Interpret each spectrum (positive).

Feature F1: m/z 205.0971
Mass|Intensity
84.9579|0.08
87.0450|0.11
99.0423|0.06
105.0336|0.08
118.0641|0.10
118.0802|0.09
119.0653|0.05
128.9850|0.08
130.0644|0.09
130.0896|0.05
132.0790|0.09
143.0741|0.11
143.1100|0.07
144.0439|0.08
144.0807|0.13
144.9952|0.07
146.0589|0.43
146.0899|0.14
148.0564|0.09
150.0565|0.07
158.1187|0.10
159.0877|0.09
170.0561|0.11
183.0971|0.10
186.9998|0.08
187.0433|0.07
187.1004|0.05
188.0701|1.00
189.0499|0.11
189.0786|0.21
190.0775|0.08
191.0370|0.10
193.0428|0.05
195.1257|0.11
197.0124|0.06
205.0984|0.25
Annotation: C11H13N2O2+; most likely C11H12N2O2 as [M+H]+. No structure assigned. It comes off at 81 s.
Chance of each structure for C11H12N2O2 [M+H]+: 21% 2-(1H-indol-3-ylmethylamino)acetic acid, O=C(O)CNCc1c[nH]c2ccccc12 | 18% Tryptophan, NC(Cc1c[nH]c2ccccc12)C(=O)O | 61% none of these
Fragment ions: 205.0984 = C11H13N2O2+ precursor | 188.0701 = C11H10NO2+ (loss of NH3) | 150.0565 = C8H8NO2+ (loss of C3H5N) | 146.0589 = C9H8NO+ (loss of C2H5NO) | 144.0807 = C10H10N+ (loss of CH3NO2) | 144.0439 = C9H6NO+ (loss of C2H7NO) | 130.0644 = C9H8N+ (loss of C2H5NO2) | 118.0641 = C8H8N+ (loss of C3H5NO2) | 105.0336 = C7H5O+ | 87.0450 = C4H7O2+

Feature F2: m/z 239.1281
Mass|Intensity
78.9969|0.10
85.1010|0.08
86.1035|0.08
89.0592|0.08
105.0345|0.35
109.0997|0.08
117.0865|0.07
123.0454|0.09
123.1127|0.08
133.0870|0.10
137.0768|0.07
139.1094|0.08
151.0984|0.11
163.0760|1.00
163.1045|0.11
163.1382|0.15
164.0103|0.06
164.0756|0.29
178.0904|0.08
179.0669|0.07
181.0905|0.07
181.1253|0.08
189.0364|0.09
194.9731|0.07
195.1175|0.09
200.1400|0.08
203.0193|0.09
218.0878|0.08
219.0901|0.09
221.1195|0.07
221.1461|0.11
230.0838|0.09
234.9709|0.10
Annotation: C13H19O4+; most likely C13H18O4 as [M+H]+. No structure assigned. It comes off at 91 s.
Chance of each structure for C13H18O4 [M+H]+: 37% 1-(2-hydroxypropoxy)propan-2-yl benzoate, CC(O)COCC(C)OC(=O)c1ccccc1 | 7% 1-(1-hydroxypropan-2-yloxy)propan-2-yl benzoate, CC(CO)OCC(C)OC(=O)c1ccccc1 | 56% none of these
Fragment ions: 221.1195 = C13H17O3+ (loss of H2O) | 163.0760 = C10H11O2+ (loss of C3H8O2) | 133.0870 = C6H13O3+ | 123.0454 = C7H7O2+ | 105.0345 = C7H5O+ | 89.0592 = C4H9O2+ | 85.1010 = C6H13+

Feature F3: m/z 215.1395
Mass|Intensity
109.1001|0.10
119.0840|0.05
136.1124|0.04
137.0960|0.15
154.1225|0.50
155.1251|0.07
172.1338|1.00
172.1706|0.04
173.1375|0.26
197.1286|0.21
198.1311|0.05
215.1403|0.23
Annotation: C10H19N2O3+; most likely C10H18N2O3 as [M+H]+. No structure assigned. It comes off at 161 s.
Chance of each structure for C10H18N2O3 [M+H]+: 38% Dethiobiotin, CC1NC(=O)NC1CCCCCC(=O)O | 16% 2-[1-[(carbamoylamino)methyl]cyclohexyl]acetic acid, NC(=O)NCC1(CC(=O)O)CCCCC1 | 46% none of these
Fragment ions: 215.1403 = C10H19N2O3+ precursor | 197.1286 = C10H17N2O2+ (loss of H2O) | 172.1338 = C9H18NO2+ (loss of HNCO) | 154.1225 = C9H16NO+ (loss of CH3NO2) | 137.0960 = C9H13O+ (loss of CH6N2O2) | 136.1124 = C9H14N+ (loss of CH5NO3) | 109.1001 = C8H13+

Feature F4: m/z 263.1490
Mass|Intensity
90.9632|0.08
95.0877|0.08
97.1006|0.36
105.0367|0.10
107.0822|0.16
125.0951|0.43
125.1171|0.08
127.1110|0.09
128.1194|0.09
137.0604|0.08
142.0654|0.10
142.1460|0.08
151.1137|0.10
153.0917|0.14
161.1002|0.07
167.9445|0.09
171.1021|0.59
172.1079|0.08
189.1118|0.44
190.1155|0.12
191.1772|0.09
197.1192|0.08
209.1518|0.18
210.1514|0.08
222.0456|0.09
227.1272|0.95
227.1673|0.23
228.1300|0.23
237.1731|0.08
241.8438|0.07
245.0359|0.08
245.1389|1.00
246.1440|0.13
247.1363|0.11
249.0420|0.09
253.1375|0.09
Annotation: C12H23O6+; most likely C12H22O6 as [M+H]+. No structure assigned. It comes off at 186 s.
Fragment ions: 245.1389 = C12H21O5+ (loss of H2O) | 227.1272 = C12H19O4+ (loss of 2 H2O) | 197.1192 = C11H17O3+ (loss of CH6O3) | 189.1118 = C9H17O4+ (loss of C3H6O2) | 171.1021 = C9H15O3+ (loss of C3H8O3) | 153.0917 = C9H13O2+ | 137.0604 = C8H9O2+ | 127.1110 = C8H15O+ | 125.0951 = C8H13O+ | 97.1006 = C7H13+

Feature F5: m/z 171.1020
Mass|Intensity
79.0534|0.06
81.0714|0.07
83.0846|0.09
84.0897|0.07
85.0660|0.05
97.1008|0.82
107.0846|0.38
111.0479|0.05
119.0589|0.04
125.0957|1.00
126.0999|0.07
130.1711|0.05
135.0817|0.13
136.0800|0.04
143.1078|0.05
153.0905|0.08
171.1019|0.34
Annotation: Composition C9H15O3+; not identified further. It comes off at 191 s.
Fragment ions: 171.1019 = C9H15O3+ precursor | 153.0905 = C9H13O2+ (loss of H2O) | 143.1078 = C8H15O2+ (loss of CO) | 135.0817 = C9H11O+ (loss of 2 H2O) | 125.0957 = C8H13O+ (loss of CH2O2) | 107.0846 = C8H11+ (loss of CH2O2 + H2O) | 97.1008 = C7H13+ (loss of C2H2O3) | 85.0660 = C5H9O+ (loss of C4H6O2) | 83.0846 = C6H11+ (loss of C3H4O3) | 81.0714 = C6H9+ (loss of C3H6O3) | 79.0534 = C6H7+ (loss of C3H8O3)

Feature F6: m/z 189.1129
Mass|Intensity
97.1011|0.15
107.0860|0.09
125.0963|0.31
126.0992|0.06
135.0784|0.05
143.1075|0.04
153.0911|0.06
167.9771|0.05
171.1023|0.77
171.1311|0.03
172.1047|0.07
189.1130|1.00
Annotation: Level 2: Azelaic acid | C9H16O4 | [M+H]+ | O=C(O)CCCCCCCC(=O)O In shorthand, FA 9:1;O2. It comes off at 192 s.
Fragment ions: 189.1130 = C9H17O4+ precursor | 171.1023 = C9H15O3+ (loss of H2O) | 153.0911 = C9H13O2+ (loss of 2 H2O) | 143.1075 = C8H15O2+ (loss of CH2O2) | 125.0963 = C8H13O+ (loss of CH2O2 + H2O) | 107.0860 = C8H11+ (loss of CH6O4) | 97.1011 = C7H13+ (loss of C2H4O4)

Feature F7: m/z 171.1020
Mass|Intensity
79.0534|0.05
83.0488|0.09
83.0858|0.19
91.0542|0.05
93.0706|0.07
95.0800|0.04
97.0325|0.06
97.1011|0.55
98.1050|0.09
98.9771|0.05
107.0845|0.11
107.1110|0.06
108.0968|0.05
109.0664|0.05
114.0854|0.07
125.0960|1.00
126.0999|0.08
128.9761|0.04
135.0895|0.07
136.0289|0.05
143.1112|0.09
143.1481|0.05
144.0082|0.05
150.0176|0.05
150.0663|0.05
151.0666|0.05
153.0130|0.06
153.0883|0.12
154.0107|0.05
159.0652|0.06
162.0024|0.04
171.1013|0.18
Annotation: Composition C9H15O3+; not identified further. It comes off at 192 s.
Chance of each structure for C9H14O3 [M+H]+: 5% 3-butyl-3-methyloxolane-2,5-dione, CCCCC1(C)CC(=O)OC1=O | 5% 3,3,4,4-tetramethyloxane-2,6-dione, CC1(C)CC(=O)OC(=O)C1(C)C | 3% 3-methyl-3-propyloxane-2,6-dione, CCCC1(C)CCC(=O)OC1=O | 87% none of these
Fragment ions: 171.1013 = C9H15O3+ precursor | 125.0960 = C8H13O+ (loss of CH2O2) | 109.0664 = C7H9O+ (loss of C2H6O2) | 107.0845 = C8H11+ (loss of CH2O2 + H2O) | 97.1011 = C7H13+ (loss of C2H2O3) | 93.0706 = C7H9+ (loss of C2H6O3) | 91.0542 = C7H7+ (loss of C2H8O3) | 83.0858 = C6H11+ (loss of C3H4O3) | 83.0488 = C5H7O+ (loss of C4H8O2) | 79.0534 = C6H7+ (loss of C3H8O3)

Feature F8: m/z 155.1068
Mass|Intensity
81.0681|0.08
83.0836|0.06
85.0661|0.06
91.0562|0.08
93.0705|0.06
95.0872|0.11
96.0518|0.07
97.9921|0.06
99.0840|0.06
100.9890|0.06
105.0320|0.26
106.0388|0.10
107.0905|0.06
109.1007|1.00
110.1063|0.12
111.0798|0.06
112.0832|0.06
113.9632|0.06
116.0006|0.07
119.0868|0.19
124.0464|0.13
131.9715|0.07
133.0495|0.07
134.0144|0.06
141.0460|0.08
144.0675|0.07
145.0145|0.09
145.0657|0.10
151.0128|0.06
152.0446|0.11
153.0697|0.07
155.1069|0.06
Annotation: Composition C9H15O2+; not identified further. It comes off at 204 s.
Fragment ions: 155.1069 = C9H15O2+ precursor | 119.0868 = C9H11+ (loss of 2 H2O) | 111.0798 = C7H11O+ (loss of C2H4O) | 109.1007 = C8H13+ (loss of CH2O2) | 93.0705 = C7H9+ (loss of C2H6O2) | 85.0661 = C5H9O+ (loss of C4H6O)

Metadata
Source: Homo sapiens
Acquired on: maXis (Bruker Daltonics maXis series)
Preparation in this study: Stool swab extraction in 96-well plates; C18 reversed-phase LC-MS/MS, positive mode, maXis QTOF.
Run details: material: human stool
Title: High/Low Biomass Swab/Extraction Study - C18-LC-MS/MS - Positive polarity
Keywords: HighBiomass, LowBiomass
Repository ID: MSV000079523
